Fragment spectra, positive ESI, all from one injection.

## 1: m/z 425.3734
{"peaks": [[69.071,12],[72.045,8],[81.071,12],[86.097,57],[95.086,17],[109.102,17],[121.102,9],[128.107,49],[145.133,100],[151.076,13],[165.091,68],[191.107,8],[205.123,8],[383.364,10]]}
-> Likely formula C25H48N2O3 ([M+H]+, ion C25H49N2O3+). Retention time: 327 s.
Fragment ions: 69.071 = C5H9+; 72.045 = C3H6NO+; 81.071 = C6H9+; 86.097 = C5H12N+; 95.086 = C7H11+; 109.102 = C8H13+; 121.102 = C9H13+; 128.107 = C7H14NO+; 145.133 = C7H17N2O+; 151.076 = C9H11O2+; 165.091 = C10H13O2+; 191.107 = C12H15O2+; 205.123 = C13H17O2+; 383.364 = C23H47N2O2+

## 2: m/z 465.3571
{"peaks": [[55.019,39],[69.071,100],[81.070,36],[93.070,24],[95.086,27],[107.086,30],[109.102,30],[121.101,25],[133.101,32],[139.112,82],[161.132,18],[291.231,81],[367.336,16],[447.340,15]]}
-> Tentative composition C28H49O5+. Retention time: 328 s.
Fragment ions: 55.019 = C3H3O+; 69.071 = C5H9+; 81.070 = C6H9+; 93.070 = C7H9+; 95.086 = C7H11+; 107.086 = C8H11+; 109.102 = C8H13+; 121.101 = C9H13+; 133.101 = C10H13+; 139.112 = C9H15O+; 161.132 = C12H17+; 291.231 = C19H31O2+; 367.336 = C27H43+

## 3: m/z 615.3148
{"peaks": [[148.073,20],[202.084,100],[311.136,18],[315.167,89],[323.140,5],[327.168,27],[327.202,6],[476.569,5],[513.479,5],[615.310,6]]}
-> Likely formula C33H44N4O6 ([M+Na]+, ion C33H44N4NaO6+). Retention time: 328 s.
Fragment ions: 148.073 = C7H11NNaO+; 202.084 = C10H13NNaO2+; 327.168 = C17H24N2NaO3+; 615.310 = precursor
Chance of each structure for C33H44N4O6 [M+Na]+: 0.14 C=CC1=C(C)C(Cc2[nH]c(CC3=C(CCC(=O)O)C(C)C(=CC4NC(=O)C(C)C4CC)N3)c(CCC(=O)O)c2C)NC1=O; 0.86 something else

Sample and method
Sample origin: Homo sapiens
MS platform: Q Exactive
Study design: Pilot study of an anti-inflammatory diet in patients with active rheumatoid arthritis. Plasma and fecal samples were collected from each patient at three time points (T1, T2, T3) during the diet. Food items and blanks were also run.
Treatment: anti-inflammatory diet
Method: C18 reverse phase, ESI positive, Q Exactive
Material: feces
Clinical group: rheumatoid arthritis
Time: visit T1
Extract: methanol-water (1:1)
Project: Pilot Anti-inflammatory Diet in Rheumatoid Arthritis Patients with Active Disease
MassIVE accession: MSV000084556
